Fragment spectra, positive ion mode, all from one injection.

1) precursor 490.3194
{56.0499, 12} <C3H6N+>;
{61.0110, 4};
{71.0857, 6} <C5H11+>;
{81.0700, 2};
{83.0855, 2};
{93.0699, 2};
{97.1012, 5} <C7H13+>;
{99.0802, 4} <C6H11O+>;
{102.0547, 5} <C4H8NO2+>;
{104.0527, 45} <C4H10NS+>;
{107.0855, 3};
{125.0959, 7} <C8H13O+>;
{133.0316, 50} <C5H9O2S+>;
{135.0802, 3};
{150.0582, 100} <C5H12NO2S+>;
{217.1433, 4} <C11H21O4+>;
{272.1680, 3};
{277.2167, 4} <C18H29O2+>;
{372.2181, 4}
Call: Level 4: C25H48NO6S+. RT = 4.2 min

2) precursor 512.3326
{67.0545, 5} <C5H7+>;
{79.0541, 2};
{81.0700, 4} <C6H9+>;
{83.0604, 6} <C4H7N2+>;
{95.0603, 13} <C5H7N2+>;
{95.0854, 4} <C7H11+>;
{109.1009, 5} <C8H13+>;
{110.0712, 67} <C5H8N3+>;
{112.0868, 7} <C5H10N3+>;
{119.0851, 3} <C9H11+>;
{133.1016, 3} <C10H13+>;
{156.0768, 41} <C6H10N3O2+>;
{293.2100, 5};
{466.3268, 14} <C25H44N3O5+ (loss of CH2O2)>;
{468.3415, 3} <C25H46N3O5+ (loss of CO2)>;
{494.3192, 4};
{512.3325, 100} <precursor>
Call: Ion C26H46N3O7+, likely [M+H]+ of C26H45N3O7; structure open. (p = 0.92). RT = 4.2 min

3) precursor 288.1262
{55.0547, 13} <C4H7+>;
{59.0497, 2};
{83.0492, 7} <C5H7O+>;
{84.0809, 2};
{85.0284, 3};
{100.0756, 2};
{101.0596, 80} <C5H9O2+ (loss of C8H13NO2S)>;
{112.0756, 6} <C6H10NO+ (loss of C7H12O3S)>;
{125.0056, 2};
{127.0212, 8} <C6H7OS+ (loss of C7H15NO3)>;
{129.0908, 84} <C7H13O2+ (loss of C6H9NO2S)>;
{152.1070, 2};
{224.0741, 3};
{240.1229, 2};
{242.0844, 3} <C11H16NO3S+ (loss of C2H6O)>;
{270.1161, 2};
{288.1260, 100} <precursor>
Call: Ion C13H22NO4S+; neutral C13H21NO4S, RDBE 4; structure open. RT = 3.9 min

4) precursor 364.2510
{57.0703, 11} <C4H9+>;
{67.0545, 10} <C5H7+>;
{69.0701, 12} <C5H9+>;
{71.0860, 13} <C5H11+>;
{81.0700, 28} <C6H9+>;
{95.0855, 23} <C7H11+>;
{107.0854, 11} <C8H11+>;
{109.1011, 16} <C8H13+>;
{121.1012, 25};
{125.0594, 11} <C7H9O2+>;
{135.1165, 18} <C10H15+>;
{155.1427, 24} <C10H19O+>;
{191.1791, 44} <C14H23+ (loss of C4H15NO4S)>;
{205.1942, 13} <C15H25+ (loss of C3H13NO4S)>;
{209.1902, 12} <C14H25O+ (loss of C4H13NO3S)>;
{215.1793, 13} <C16H23+ (loss of C2H15NO4S)>;
{223.2062, 25} <C15H27O+ (loss of C3H11NO3S)>;
{233.1902, 15} <C16H25O+ (loss of C2H13NO3S)>;
{251.2001, 44} <C16H27O2+ (loss of C2H11NO2S)>;
{269.2108, 100} <C16H29O3+ (loss of C2H9NOS)>;
{347.2255, 22} <C18H35O4S+ (loss of NH3)>;
{364.2481, 34} <precursor>
Call: Level 4: C18H38NO4S+. RT = 4.4 min

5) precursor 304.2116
{56.0499, 31} <C3H6N+>;
{74.0602, 91} <C3H8NO+>;
{92.0705, 100} <C3H10NO2+>;
{93.0699, 7} <C7H9+>;
{121.1006, 16};
{124.0754, 5} <C7H10NO+ (loss of C8H20O4)>;
{138.1275, 17} <C9H16N+ (loss of C6H14O5)>;
{139.1115, 10} <C9H15O+ (loss of C6H15NO4)>;
{184.1331, 9} <C10H18NO2+ (loss of C5H12O3)>;
{240.1594, 49} <C13H22NO3+ (loss of C2H8O2)>;
{258.1701, 43} <C13H24NO4+ (loss of C2H6O)>;
{261.1307, 16};
{274.1108, 4};
{286.2014, 79} <C15H28NO4+ (loss of H2O)>;
{286.2335, 4};
{304.2087, 18} <precursor>
Call: Ion C15H30NO5+, likely [M+H]+ of C15H29NO5; structure open. Class: Fatty Acyls. (p = 1.00). RT = 4.0 min

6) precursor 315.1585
{81.0701, 13} <C6H9+>;
{93.0699, 11} <C7H9+>;
{95.0851, 12} <C7H11+>;
{121.1015, 10};
{133.1014, 11} <C10H13+ (loss of C9H10O4)>;
{145.1013, 17} <C11H13+ (loss of C8H10O4)>;
{171.1167, 10} <C13H15+ (loss of C6H8O4)>;
{181.1013, 14} <C14H13+ (loss of C5H10O4)>;
{183.1169, 14} <C14H15+ (loss of C5H8O4)>;
{223.1482, 27} <C17H19+ (loss of C2H4O4)>;
{225.1646, 13} <C17H21+ (loss of C2H2O4)>;
{241.1583, 32} <C17H21O+ (loss of C2H2O3)>;
{241.1949, 19};
{251.1432, 24} <C18H19O+ (loss of CH2O2 + H2O)>;
{251.1788, 11};
{259.2052, 33};
{269.1533, 100} <C18H21O2+ (loss of CH2O2)>;
{269.1893, 44};
{287.2002, 33};
{297.1481, 22} <C19H21O3+ (loss of H2O)>;
{297.1844, 16};
{297.2208, 15}
Call: The ion is C19H23O4+. (p = 0.99). RT = 3.8 min.
Chance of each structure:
  Gibberellin A4, C=C1CC23CC1CCC2C12CCC(O)C(C)(C(=O)O1)C2C3C(=O)O as [M+H-H2O]+, p=8%
  2,3-Didehydro-gibberellin A9, C=C1CC23CC1CCC2C12CC=CC(C)(C(=O)O1)C2C3C(=O)O as [M+H]+, p=4%
  other, p=88%

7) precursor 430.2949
{76.0395, 48} <C2H6NO2+>;
{81.0700, 12} <C6H9+>;
{95.0854, 13} <C7H11+>;
{107.0854, 13} <C8H11+>;
{133.1009, 12} <C10H13+>;
{145.1012, 12} <C11H13+>;
{147.1167, 11} <C11H15+>;
{157.1013, 12} <C12H13+>;
{158.0811, 34} <C7H12NO3+>;
{159.1168, 17} <C12H15+>;
{185.1324, 11} <C14H17+>;
{199.1480, 24} <C15H19+>;
{209.1323, 41} <C16H17+>;
{211.1478, 13} <C16H19+>;
{213.1635, 28} <C16H21+>;
{225.1636, 13} <C17H21+>;
{227.1431, 30} <C16H19O+>;
{227.1785, 16} <C17H23+>;
{319.2418, 52} <C24H31+ (loss of C2H9NO4)>;
{337.2522, 81} <C24H33O+ (loss of C2H7NO3)>;
{412.2843, 100} <C26H38NO3+ (loss of H2O)>;
{430.2907, 16} <precursor>
Call: The ion is C26H40NO4+. Class: Steroids and steroid derivatives. (p = 1.00). RT = 4.5 min

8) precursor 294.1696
{55.0545, 3};
{72.0365, 2};
{81.0700, 3};
{84.0805, 3};
{91.8831, 3};
{100.0756, 100} <C5H10NO+ (loss of C11H14O3)>;
{101.0597, 4} <C5H9O2+ (loss of C11H15NO2)>;
{107.0490, 14} <C7H7O+ (loss of C9H17NO3)>;
{129.0908, 12} <C7H13O2+ (loss of C9H11NO2)>;
{146.1174, 10} <C7H16NO2+ (loss of C9H8O2)>;
{168.1017, 7} <C9H14NO2+ (loss of C7H10O2)>;
{169.1049, 4};
{190.1280, 6};
{200.8287, 3};
{242.0360, 2};
{294.1700, 6} <precursor>
Call: The ion is C16H24NO4+. (p = 0.98). RT = 3.7 min

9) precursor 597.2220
{65.0948, 2};
{70.0655, 5} <C4H8N+>;
{91.0540, 2};
{121.0647, 100} <C8H9O+>;
{187.0384, 23} <C11H7O3+>;
{223.0744, 3};
{241.9138, 2};
{251.0699, 3};
{269.0797, 3};
{295.0612, 13};
{297.0741, 5};
{323.0555, 5} <C18H11O6+>;
{340.0790, 4};
{460.1385, 42} <C26H22NO7+ (loss of C8H11NO)>
Call: Ion C34H33N2O8+, likely [M+H]+ of C34H32N2O8; structure open. (p = 0.95). RT = 3.8 min.
Chance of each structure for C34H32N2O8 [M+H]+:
  Cannabisin B, O=C(NCCc1ccc(O)cc1)C1=Cc2cc(O)c(O)cc2C(c2ccc(O)c(O)c2)C1C(=O)NCCc1ccc(O)cc1, p=52%
  O=C(C=C1c2ccc(O)c(O)c2C(c2ccc(O)c(O)c2)C1C(=O)NCCc1ccc(O)cc1)NCCc1ccc(O)cc1, p=5%
  O=C(C=C1c2cc(O)c(O)cc2C(c2ccc(O)c(O)c2)C1C(=O)NCCc1ccc(O)cc1)NCCc1ccc(O)cc1, p=4%
  O=C(NCCc1ccc(O)cc1)C1C(=Cc2ccc(O)c(O)c2)C(=O)N(CCc2ccc(O)cc2)C1c1ccc(O)c(O)c1, p=3%
  other, p=36%

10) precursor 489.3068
{70.0654, 92} <C4H8N+>;
{86.0964, 21} <C5H12N+>;
{199.1803, 7} <C11H23N2O+>;
{263.1389, 100} <C14H19N2O3+>
Call: The ion is C26H41N4O5+. Class: Polypeptides. (p = 0.97). RT = 3.6 min

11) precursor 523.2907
{53.9301, 6};
{57.9255, 5};
{70.0654, 91} <C4H8N+>;
{86.0964, 14} <C5H12N+>;
{120.0808, 26} <C8H10N+>;
{233.1647, 10} <C14H21N2O+>;
{263.1388, 100} <C14H19N2O3+>
Call: The ion is C29H39N4O5+. (p = 0.99). RT = 3.8 min

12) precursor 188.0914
{61.0289, 8} <C2H5O2+ (loss of C6H9NO2)>;
{70.0292, 3};
{82.0653, 5} <C5H8N+ (loss of C3H6O4)>;
{83.0493, 4} <C5H7O+ (loss of C3H7NO3)>;
{84.0444, 100} <C4H6NO+ (loss of C4H8O3)>;
{85.0284, 16} <C4H5O2+ (loss of C4H9NO2)>;
{87.0439, 7} <C4H7O2+ (loss of C4H7NO2)>;
{100.0754, 3};
{110.0599, 5} <C6H8NO+ (loss of C2H6O3)>;
{111.0440, 3};
{118.0649, 4};
{126.0549, 5} <C6H8NO2+ (loss of C2H6O2)>;
{128.0706, 13} <C6H10NO2+ (loss of C2H4O2)>;
{129.0548, 3};
{144.0811, 2};
{146.0598, 18};
{160.0755, 2};
{170.0595, 3};
{188.0913, 18} <precursor>
Call: The ion is C8H14NO4+. Class: Organooxygen compounds. (p = 1.00). RT = 3.8 min

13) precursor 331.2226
{74.0602, 100} <C3H8NO+>;
{85.0396, 21} <C3H5N2O+>;
{91.0541, 5} <C7H7+>;
{95.0489, 6} <C6H7O+>;
{109.1012, 7} <C8H13+>;
{117.0656, 56} <C4H9N2O2+>;
{119.0855, 10} <C9H11+>;
{133.1014, 10} <C10H13+ (loss of C6H18N2O5)>;
{137.0961, 7} <C9H13O+ (loss of C7H18N2O4)>;
{147.0805, 5} <C10H11O+ (loss of C6H20N2O4)>;
{161.0958, 16} <C11H13O+ (loss of C5H18N2O4)>;
{162.0995, 17};
{173.1169, 8} <C9H17O3+ (loss of C7H14N2O2)>;
{178.1222, 8} <C11H16NO+ (loss of C5H15NO4)>;
{179.1062, 9} <C11H15O2+ (loss of C5H16N2O3)>;
{190.0943, 13};
{196.1326, 10} <C11H18NO2+ (loss of C5H13NO3)>;
{201.1477, 8} <C11H21O3+ (loss of C5H10N2O2)>;
{242.1748, 15} <C13H24NO3+ (loss of C3H7NO2)>;
{285.1830, 10};
{314.1496, 5};
{331.2235, 17} <precursor>
Call: Ion formula probably C16H31N2O5+. Another ion of the same compound would help confirm this. (p = 0.87). RT = 3.9 min

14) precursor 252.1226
{122.0598, 36} <C7H8NO+ (loss of C6H10O3)>;
{164.0703, 100} <C9H10NO2+ (loss of C4H8O2)>;
{182.0812, 10} <C9H12NO3+ (loss of C4H6O)>;
{188.0709, 3};
{206.0813, 10} <C11H12NO3+ (loss of C2H6O)>;
{210.1122, 28} <C11H16NO3+ (loss of C2H2O)>;
{252.1236, 3} <precursor>
Call: The ion is C13H18NO4+. Class: Benzene and substituted derivatives. (p = 1.00). RT = 3.7 min

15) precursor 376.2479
{55.0547, 7} <C4H7+>;
{59.0495, 1};
{83.0491, 3} <C5H7O+>;
{101.0597, 11} <C5H9O2+>;
{118.0649, 2} <C8H8N+>;
{202.1584, 2} <C14H20N+ (loss of C8H14O4)>;
{230.1538, 38} <C15H20NO+ (loss of C7H14O3)>;
{276.1957, 12} <C17H26NO2+ (loss of C5H8O2)>;
{348.2173, 1};
{376.2479, 100} <precursor>
Call: The ion is C22H34NO4+. (p = 0.99). RT = 4.4 min

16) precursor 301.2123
{56.0499, 2};
{67.0545, 2};
{81.0700, 3};
{93.0698, 3};
{149.1324, 4} <C11H17+ (loss of C4H12N2O4)>;
{159.1166, 3};
{168.1382, 12} <C10H18NO+ (loss of C5H11NO3)>;
{177.1272, 2};
{194.1537, 15} <C12H20NO+ (loss of C3H9NO3)>;
{214.1799, 4};
{237.1595, 100} <C13H21N2O2+ (loss of C2H8O2)>;
{240.1955, 7} <C14H26NO2+ (loss of CH3NO2)>;
{283.2015, 22} <C15H27N2O3+ (loss of H2O)>;
{283.2402, 2};
{301.2142, 3} <precursor>
Call: Ion C15H29N2O4+; neutral C15H28N2O4, RDBE 3; structure open. RT = 4.5 min

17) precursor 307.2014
{86.0964, 43} <C5H12N+>;
{120.0806, 100} <C8H10N+ (loss of C9H17NO3)>;
{160.1331, 48} <C8H18NO2+ (loss of C9H9NO)>;
{233.1646, 6} <C14H21N2O+ (loss of C3H6O2)>;
{307.2027, 5} <precursor>
Call: Ion C17H27N2O3+, likely [M+H]+ of C17H26N2O3; structure open. Class: Carboxylic acids and derivatives. (p = 0.99). RT = 3.8 min.
Chance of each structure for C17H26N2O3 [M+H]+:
  CCOC(=O)C(CC(C)C)NC(=O)C(N)Cc1ccccc1 (in silico), p=20%
  other, p=80%

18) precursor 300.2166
{58.0655, 100} <C3H8N+>;
{62.0604, 17} <C2H8NO+>;
{81.0700, 5} <C6H9+>;
{83.0855, 3};
{84.0808, 3};
{93.0699, 3};
{95.0854, 4} <C7H11+>;
{105.0698, 3};
{107.0854, 3};
{121.1009, 3};
{123.1164, 3};
{140.1432, 36} <C9H18N+ (loss of C7H12O4)>;
{147.1166, 6} <C11H15+ (loss of C5H15NO4)>;
{163.0386, 5};
{175.1117, 3};
{198.1359, 5};
{236.1656, 11};
{254.1746, 35} <C14H24NO3+ (loss of C2H6O)>;
{254.1988, 12};
{263.7325, 8};
{282.2046, 4};
{282.2321, 5}
Call: The ion is C16H30NO4+. (p = 0.93). RT = 4.0 min

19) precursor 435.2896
{81.0700, 23} <C6H9+>;
{95.0854, 34} <C7H11+>;
{107.0854, 21} <C8H11+>;
{109.1011, 22} <C8H13+>;
{119.0854, 23} <C9H11+>;
{121.1011, 17};
{131.0854, 19} <C10H11+>;
{133.1010, 19} <C10H13+>;
{145.1009, 34} <C11H13+>;
{147.1164, 24} <C11H15+>;
{159.1169, 33} <C12H15+>;
{171.1164, 33} <C13H15+>;
{173.1322, 34} <C13H17+>;
{183.1173, 17} <C14H15+>;
{185.1321, 50} <C14H17+>;
{187.1479, 38} <C14H19+>;
{197.1319, 17} <C15H17+>;
{199.1479, 25} <C15H19+>;
{211.1486, 17} <C16H19+>;
{248.1464, 20};
{417.2786, 33} <C29H37O2+ (loss of H2O)>;
{435.2877, 100} <precursor>
Call: The ion is C29H39O3+. (p = 0.99). RT = 4.3 min

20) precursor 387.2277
{81.0700, 5} <C6H9+>;
{84.0807, 5} <C5H10N+>;
{95.0854, 7} <C7H11+>;
{130.0648, 8} <C9H8N+>;
{144.0801, 13} <C10H10N+>;
{168.0804, 6} <C12H10N+>;
{180.0806, 16} <C13H10N+>;
{182.0957, 5} <C13H12N+>;
{188.0705, 5} <C11H10NO2+ (loss of C11H21NO2)>;
{280.1693, 8} <C19H22NO+ (loss of C3H9NO3)>;
{298.1796, 5} <C19H24NO2+ (loss of C3H7NO2)>;
{306.1488, 7} <C20H20NO2+ (loss of C2H11NO2)>;
{314.2113, 21} <C20H28NO2+ (loss of C2H3NO2)>;
{315.2053, 5};
{324.1582, 6} <C20H22NO3+ (loss of C2H9NO)>;
{326.2113, 17} <C21H28NO2+ (loss of CH3NO2)>;
{341.2230, 5} <C21H29N2O2+ (loss of CH2O2)>;
{351.2333, 8};
{352.1903, 26} <C22H26NO3+ (loss of H2O + NH3)>;
{369.2433, 8};
{370.2009, 100} <C22H28NO4+ (loss of NH3)>;
{387.2299, 15} <precursor>
Call: Ion C22H31N2O4+, likely [M+H]+ of C22H30N2O4; structure open. (p = 0.75). RT = 4.4 min.
Chance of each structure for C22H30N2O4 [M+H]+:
  CCOC(=O)CCCCCCCC1NC(C(=O)O)Cc2c1[nH]c1ccccc21 (in silico), p=16%
  other, p=84%

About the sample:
Source given for the study: environmental samples
MS platform: Q Exactive
Method: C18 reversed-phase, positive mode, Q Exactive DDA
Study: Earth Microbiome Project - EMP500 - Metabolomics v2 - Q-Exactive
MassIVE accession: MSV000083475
